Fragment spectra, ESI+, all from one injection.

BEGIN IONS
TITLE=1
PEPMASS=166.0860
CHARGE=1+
84.9602 14
93.0703 2
102.9706 3
103.0545 4
107.0495 2
109.0650 2
116.9663 2
120.0809 100 C8H10N+
121.0843 11
131.0491 4
139.9820 2
142.9673 2
149.0597 2
166.0860 5 C9H12NO2+ precursor
END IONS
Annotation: Composition C9H12NO2+; not identified further. It comes off at 0.7 min.

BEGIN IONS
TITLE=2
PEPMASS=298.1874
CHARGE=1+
87.0445 75 C4H7O2+
89.0601 46 C4H9O2+
103.0392 52 C4H7O3+
103.0763 9 C5H11O2+
116.0721 22
121.0874 21
131.0704 49 C6H11O3+
132.1031 19
133.0858 64
207.1224 41 C9H19O5+
219.1257 24
235.1163 36
253.1280 100 C10H21O7+
254.1326 12
END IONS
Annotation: Ion C12H28NO7+, likely [M+NH4]+ of C12H24O7; structure open. Class: Carboxylic acids and derivatives. It comes off at 0.7 min.
Candidates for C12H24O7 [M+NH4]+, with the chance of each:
  CCOC(=O)COCCOCCOCCOCCO 0.48
  other 0.52

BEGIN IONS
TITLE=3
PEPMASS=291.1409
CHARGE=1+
81.0704 5 C6H9+
97.0296 2 C5H5O2+
99.0453 1
101.0607 1
123.0453 1
129.0557 1
132.1031 1
159.0930 1
171.1014 38 C9H15O3+
172.1073 8
173.0835 4
173.1174 17 C9H17O3+
249.0448 1
291.1409 100 C11H24NaO7+ precursor
END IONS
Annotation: Ion C11H24NaO7+, likely [M+Na]+ of C11H24O7; structure open. Another ion of the same compound would help confirm this. It comes off at 0.7 min.

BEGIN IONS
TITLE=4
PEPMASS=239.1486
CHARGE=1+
87.0446 1
89.0601 100 C4H9O2+
90.0634 5
107.0705 4
133.0859 48
134.0891 3
151.0964 4 C6H15O4+
177.1119 6
195.1225 42 C8H19O5+
196.1259 2
239.1485 9 C10H23O6+ precursor
END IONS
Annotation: Composition C10H23O6+; not identified further. Class: Organooxygen compounds. Possibly formed in the source. It comes off at 0.8 min.

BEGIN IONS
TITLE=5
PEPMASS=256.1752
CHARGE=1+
87.0445 1
89.0602 100 C4H9O2+
90.0634 5
107.0706 2
127.0728 1
133.0859 69
134.0893 5
140.0681 18
151.0963 6 C6H15O4+
177.1120 11
195.1225 4 C8H19O5+
239.1486 81 C10H23O6+
240.1520 12
241.1534 1
END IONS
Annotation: pentaethylene glycol, OCCOCCOCCOCCOCCO; C10H22O6, [M+NH4]+. No standard was run. Class: Organooxygen compounds. It comes off at 0.8 min.
Candidates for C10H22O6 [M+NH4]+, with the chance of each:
  pentaethylene glycol, OCCOCCOCCOCCOCCO 0.90
  other 0.10

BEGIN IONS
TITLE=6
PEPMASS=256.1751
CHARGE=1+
87.0443 1
89.0601 100 C4H9O2+
90.0634 5
107.0705 2
127.0729 1
133.0859 69
134.0892 6
140.0680 20
151.0963 6 C6H15O4+
177.1119 10
195.1225 5 C8H19O5+
239.1485 72 C10H23O6+
240.1519 11
241.1538 1
END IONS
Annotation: pentaethylene glycol, OCCOCCOCCOCCOCCO; C10H22O6, [M+NH4]+. No standard was run. Class: Organooxygen compounds. It comes off at 0.9 min.
Candidates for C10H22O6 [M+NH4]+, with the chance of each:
  pentaethylene glycol, OCCOCCOCCOCCOCCO 0.90
  other 0.10

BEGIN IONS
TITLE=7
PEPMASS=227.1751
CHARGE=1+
84.0449 16 C4H6NO+
86.0969 4 C5H12N+
96.0811 18 C6H10N+
113.1074 3 C6H13N2+
114.0915 13 C6H12NO+
116.0707 5 C5H10NO2+
118.0864 15 C5H12NO2+
138.0912 2 C8H12NO+
167.0700 2
183.0130 4
183.1126 28 C9H15N2O2+
209.1646 22 C12H21N2O+
210.1678 3
227.1751 100 C12H23N2O2+ precursor
END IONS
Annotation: Composition C12H23N2O2+; not identified further. It comes off at 0.9 min.

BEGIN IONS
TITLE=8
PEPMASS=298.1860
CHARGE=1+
87.0446 40 C4H7O2+
89.0602 61 C4H9O2+
103.0393 62 C4H7O3+
121.0873 23
131.0719 30
132.1035 22
133.0859 54
147.0665 17
207.1225 42 C9H19O5+
218.9978 26
235.1175 33 C10H19O6+
239.1524 32
253.1277 100 C10H21O7+
254.1358 19
END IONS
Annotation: Ion C12H28NO7+, likely [M+NH4]+ of C12H24O7; structure open. Class: Carboxylic acids and derivatives. It comes off at 0.9 min.
Candidates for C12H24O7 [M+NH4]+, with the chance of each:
  CCOC(=O)COCCOCCOCCOCCO 0.48
  other 0.52

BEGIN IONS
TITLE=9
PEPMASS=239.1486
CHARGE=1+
87.0445 1
89.0601 100 C4H9O2+
90.0633 5
107.0705 2
133.0858 47
134.0891 4
151.0963 4 C6H15O4+
177.1119 5
195.1224 9 C8H19O5+
239.1484 11 C10H23O6+ precursor
END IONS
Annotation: Composition C10H23O6+; not identified further. Class: Organooxygen compounds. Possibly formed in the source. It comes off at 0.9 min.

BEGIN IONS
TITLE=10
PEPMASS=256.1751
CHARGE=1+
87.0445 1
89.0601 100 C4H9O2+
90.0634 5
107.0706 2
133.0858 70
134.0891 5
140.0680 13
151.0962 6 C6H15O4+
177.1119 10
195.1227 5 C8H19O5+
239.1485 79 C10H23O6+
240.1518 11
241.1525 1
END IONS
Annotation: pentaethylene glycol, OCCOCCOCCOCCOCCO; C10H22O6, [M+NH4]+. No standard was run. Class: Organooxygen compounds. It comes off at 1.0 min.
Candidates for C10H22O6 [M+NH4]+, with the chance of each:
  pentaethylene glycol, OCCOCCOCCOCCOCCO 0.91
  other 0.09

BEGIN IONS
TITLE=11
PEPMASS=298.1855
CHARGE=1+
87.0445 46 C4H7O2+
89.0602 70 C4H9O2+
103.0393 57 C4H7O3+
121.0874 22
131.0705 37 C6H11O3+
133.0859 60
136.0633 16
203.0240 7
207.1230 33 C9H19O5+
218.9972 7
235.1183 26 C10H19O6+
239.1487 40 C10H23O6+
253.1032 7
253.1277 100 C10H21O7+
END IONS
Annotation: Ion C12H28NO7+, likely [M+NH4]+ of C12H24O7; structure open. Class: Carboxylic acids and derivatives. It comes off at 1.0 min.
Candidates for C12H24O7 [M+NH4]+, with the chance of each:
  CCOC(=O)COCCOCCOCCOCCO 0.48
  other 0.52

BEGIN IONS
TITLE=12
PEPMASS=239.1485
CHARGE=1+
87.0445 1
89.0601 100 C4H9O2+
90.0634 5
107.0705 2
133.0858 45
134.0891 4
151.0963 4
177.1119 5
195.1225 4
239.1485 11 C10H23O6+ precursor
END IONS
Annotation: Composition C10H23O6+; not identified further. Possibly formed in the source. It comes off at 1.0 min.

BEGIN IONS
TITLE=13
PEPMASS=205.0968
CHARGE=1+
118.0652 7 C8H8N+
132.0807 4 C9H10N+
144.0806 11 C10H10N+
145.0839 2
146.0599 66 C9H8NO+
147.0633 8
159.0915 8 C10H11N2+
170.0598 4 C11H8NO+
188.0704 100 C11H10NO2+
189.0737 15
205.0970 2 C11H13N2O2+ precursor
END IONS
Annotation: [M+H]+, C11H12N2O2, NC(Cc1c[nH]c2ccccc12)C(=O)O, Tryptophan [level 2] The isomer O=C(O)CNCc1c[nH]c2ccccc12 fits about as well. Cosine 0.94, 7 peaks. It comes off at 1.0 min.

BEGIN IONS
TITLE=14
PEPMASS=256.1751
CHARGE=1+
87.0446 1
89.0601 100 C4H9O2+
90.0634 5
107.0705 2
133.0859 69
134.0892 5
140.0681 16
151.0963 7 C6H15O4+
177.1120 9
195.1224 5 C8H19O5+
199.1076 1
239.1486 81 C10H23O6+
240.1519 12
241.1544 1
END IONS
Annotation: pentaethylene glycol, OCCOCCOCCOCCOCCO; C10H22O6, [M+NH4]+. No standard was run. Class: Organooxygen compounds. It comes off at 1.1 min.
Candidates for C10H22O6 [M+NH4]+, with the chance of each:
  pentaethylene glycol, OCCOCCOCCOCCOCCO 0.90
  other 0.10

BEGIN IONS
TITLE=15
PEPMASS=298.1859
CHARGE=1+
87.0454 27
89.0602 39 C4H9O2+
103.0393 55 C4H7O3+
121.0862 23 C5H13O3+
131.0703 28 C6H11O3+
133.0860 45
136.0618 37
147.0669 9
207.1224 46 C9H19O5+
235.1171 23 C10H19O6+
239.1491 15 C10H23O6+
253.1278 100 C10H21O7+
254.1357 11
265.0077 6
END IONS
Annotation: Ion C12H28NO7+, likely [M+NH4]+ of C12H24O7; structure open. It comes off at 1.1 min.
Candidates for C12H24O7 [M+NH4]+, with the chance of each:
  CCOC(=O)COCCOCCOCCOCCO 0.48
  other 0.52

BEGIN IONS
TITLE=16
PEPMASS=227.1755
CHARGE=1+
84.0449 12 C4H6NO+
86.0969 11 C5H12N+
90.9770 3
96.0810 2
114.0915 100 C6H12NO+
115.0949 7
116.0707 21 C5H10NO2+
118.0864 12 C5H12NO2+
138.0915 1
155.1180 1
183.1126 21 C9H15N2O2+
200.9177 1
209.1647 2
227.1751 11 C12H23N2O2+ precursor
END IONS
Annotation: Composition C12H23N2O2+; not identified further. Class: Carboxylic acids and derivatives. It comes off at 1.1 min.

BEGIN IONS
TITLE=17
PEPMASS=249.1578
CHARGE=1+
91.0554 2
109.0655 2
113.9175 1
120.0827 2
136.0732 100 C6H11NNaO+
137.0784 7
183.0134 13
185.9297 2
192.9134 2
203.9412 4
226.9561 6
249.1575 28 C12H22N2NaO2+ precursor
END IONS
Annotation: Composition C12H22N2NaO2+; not identified further. It comes off at 1.1 min.

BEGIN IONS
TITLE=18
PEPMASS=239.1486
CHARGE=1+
84.9601 1
87.0446 1
89.0601 100 C4H9O2+
90.0635 6
107.0705 4
133.0859 49
134.0892 4
151.0964 4 C6H15O4+
177.1118 6
194.9432 2
195.1225 21 C8H19O5+
216.0543 3
217.9592 2
239.1484 10 C10H23O6+ precursor
END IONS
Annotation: Composition C10H23O6+; not identified further. Class: Organooxygen compounds. Possibly formed in the source. It comes off at 1.1 min.

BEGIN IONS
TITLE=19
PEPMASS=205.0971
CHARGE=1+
118.0652 7 C8H8N+
132.0807 4 C9H10N+
144.0806 11 C10H10N+
145.0841 2
146.0598 65 C9H8NO+
147.0633 7
159.0914 8 C10H11N2+
170.0598 3 C11H8NO+
188.0704 100 C11H10NO2+
189.0737 15
205.0972 1 C11H13N2O2+ precursor
END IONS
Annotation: [M+H]+, C11H12N2O2, NC(Cc1c[nH]c2ccccc12)C(=O)O, Tryptophan [level 2] Alternative with the same formula: O=C(O)CNCc1c[nH]c2ccccc12. Belongs to Indoles and derivatives. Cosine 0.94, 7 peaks. It comes off at 1.1 min.

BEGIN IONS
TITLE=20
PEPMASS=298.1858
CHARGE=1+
87.0454 39
89.0601 37 C4H9O2+
103.0392 61 C4H7O3+
121.0860 21 C5H13O3+
131.0702 28 C6H11O3+
133.0858 51
136.0635 9
140.0700 9
147.0668 11
207.1226 45 C9H19O5+
219.1257 9
235.1174 27 C10H19O6+
253.1278 100 C10H21O7+
254.1307 15
END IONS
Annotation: Ion C12H28NO7+, likely [M+NH4]+ of C12H24O7; structure open. Class: Carboxylic acids and derivatives. It comes off at 1.2 min.
Candidates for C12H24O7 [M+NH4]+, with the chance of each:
  CCOC(=O)COCCOCCOCCOCCO 0.48
  other 0.52

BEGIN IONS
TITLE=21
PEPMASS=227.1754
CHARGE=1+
83.0860 4 C6H11+
86.0969 3
90.9770 1
100.1124 100 C6H14N+
101.1156 7
114.0916 1
116.0707 6 C5H10NO2+
117.1388 1
123.0806 1
139.0863 1
183.1136 1
209.1646 31 C12H21N2O+
210.1679 5
227.1751 54 C12H23N2O2+ precursor
END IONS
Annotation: Composition C12H23N2O2+; not identified further. It comes off at 1.2 min.

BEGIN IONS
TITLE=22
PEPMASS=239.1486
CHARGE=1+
87.0453 2
89.0601 100 C4H9O2+
90.0644 5
95.0869 2
107.0705 4
133.0858 47
134.0892 4
151.0964 5 C6H15O4+
177.1120 5
194.9436 6
195.1225 30 C8H19O5+
196.1290 2
217.9592 6
239.1523 11
END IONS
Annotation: Composition C10H23O6+; not identified further. Possibly formed in the source. It comes off at 1.2 min.

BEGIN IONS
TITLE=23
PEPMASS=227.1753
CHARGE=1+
83.0860 4
100.1124 100 C6H14N+
101.1156 8
116.0707 1
117.1387 2
139.0864 1
209.1645 29 C12H21N2O+
210.1678 5
227.1750 50 C12H23N2O2+ precursor
END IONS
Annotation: Composition C12H23N2O2+; not identified further. It comes off at 1.3 min.

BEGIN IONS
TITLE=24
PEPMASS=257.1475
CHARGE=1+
89.0602 13 C4H9O2+
95.0865 2
114.0929 4
133.0875 5
134.0902 1
137.0600 1
140.0681 100 C5H11NNaO2+
141.0735 6
234.9560 5
239.1521 5
240.1260 1
240.1559 2
241.1578 1
257.1499 10 C10H22N2NaO4+ precursor
END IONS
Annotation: Composition C10H22N2NaO4+; not identified further. Class: Carboxylic acids and derivatives. It comes off at 1.3 min.

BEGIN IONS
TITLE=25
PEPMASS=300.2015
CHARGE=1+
87.0445 3
89.0601 100 C4H9O2+
90.0634 6
107.0705 2
133.0858 62
134.0892 5
151.0962 1
177.1119 17
178.1149 2
195.1224 3
221.1384 1
239.1484 4
283.1746 53 C12H27O7+
284.1780 9
END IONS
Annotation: Hexaethylene glycol, OCCOCCOCCOCCOCCOCCO; C12H26O7, [M+NH4]+. No standard was run. It comes off at 1.4 min.
Candidates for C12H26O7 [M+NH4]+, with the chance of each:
  Hexaethylene glycol, OCCOCCOCCOCCOCCOCCO 0.94
  other 0.06

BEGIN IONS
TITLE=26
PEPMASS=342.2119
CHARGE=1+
87.0445 100 C4H7O2+
89.0602 87 C4H9O2+
103.0394 72 C4H7O3+
105.0350 23
129.0554 11 C6H9O3+
133.0859 64
140.0682 85
163.0774 30
175.0965 49 C8H15O4+
177.1124 28
263.1526 22
279.1432 27
283.1749 35 C12H27O7+
297.1538 45 C12H25O8+
END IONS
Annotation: Ion C14H32NO8+, likely [M+NH4]+ of C14H28O8; structure open. It comes off at 1.4 min.

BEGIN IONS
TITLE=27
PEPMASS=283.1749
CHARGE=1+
87.0445 2 C4H7O2+
89.0602 100 C4H9O2+
90.0634 5
107.0705 2
133.0859 52
134.0892 4
151.0963 2 C6H15O4+
177.1120 11
195.1225 2 C8H19O5+
239.1486 8 C10H23O6+
283.1752 9 C12H27O7+ precursor
END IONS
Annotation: Hexaethylene glycol, C12H26O7, [M+H]+, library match (level 2). SMILES OCCOCCOCCOCCOCCOCCO. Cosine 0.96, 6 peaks. Possibly an in-source product of scan 25. It comes off at 1.4 min.

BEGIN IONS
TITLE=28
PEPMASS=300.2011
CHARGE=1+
87.0444 2
89.0601 100 C4H9O2+
90.0634 6
107.0705 2
133.0858 61
134.0891 5
151.0962 1
177.1119 19
178.1153 2
195.1225 4 C8H19O5+
239.1485 3
283.1746 52 C12H27O7+
284.1780 9
285.1796 1
END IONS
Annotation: Hexaethylene glycol, OCCOCCOCCOCCOCCOCCO; C12H26O7, [M+NH4]+. No standard was run. Class: Organooxygen compounds. It comes off at 1.5 min.
Candidates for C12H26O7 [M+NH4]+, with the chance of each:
  Hexaethylene glycol, OCCOCCOCCOCCOCCOCCO 0.94
  other 0.06

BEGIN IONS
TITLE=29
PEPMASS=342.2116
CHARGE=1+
87.0445 43 C4H7O2+
89.0602 92 C4H9O2+
103.0393 93 C4H7O3+
131.0706 26 C6H11O3+
133.0859 66
140.0683 15
175.0965 24 C8H15O4+
177.1146 30
181.0494 36 C9H9O4+
251.1488 14 C11H23O6+
279.1447 15 C12H23O7+
283.1750 34 C12H27O7+
297.1541 100 C12H25O8+
298.1582 15
END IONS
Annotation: Composition C14H32NO8+; not identified further. It comes off at 1.5 min.

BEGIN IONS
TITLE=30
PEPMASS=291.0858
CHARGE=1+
119.0500 3 C8H7O+
123.0442 46 C7H7O2+
124.0481 4
139.0407 100
140.0441 8
147.0440 19 C9H7O2+
161.0603 3 C10H9O2+
165.0548 18 C9H9O3+
171.1034 3
179.0717 3
188.0733 9
205.1004 5
207.0678 8
291.0894 4 C15H15O6+ precursor
END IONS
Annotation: [M+H]+, C15H14O6, Oc1cc(O)c2c(c1)OC(c1ccc(O)c(O)c1)C(O)C2, epicatechin [level 2] The spectrum does not separate it from 3`,4,4`,5,7-Pentahydroxyflavan (Oc1cc(O)c2c(c1)OC(c1ccc(O)c(O)c1)CC2O). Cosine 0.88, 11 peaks. It comes off at 1.5 min.

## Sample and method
Listed for the study as a whole: Homo sapiens, environmental samples
Instrument: Orbitrap (Q-Exactive)
Study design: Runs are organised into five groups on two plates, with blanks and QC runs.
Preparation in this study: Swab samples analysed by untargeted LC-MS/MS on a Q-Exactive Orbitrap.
Material: swab
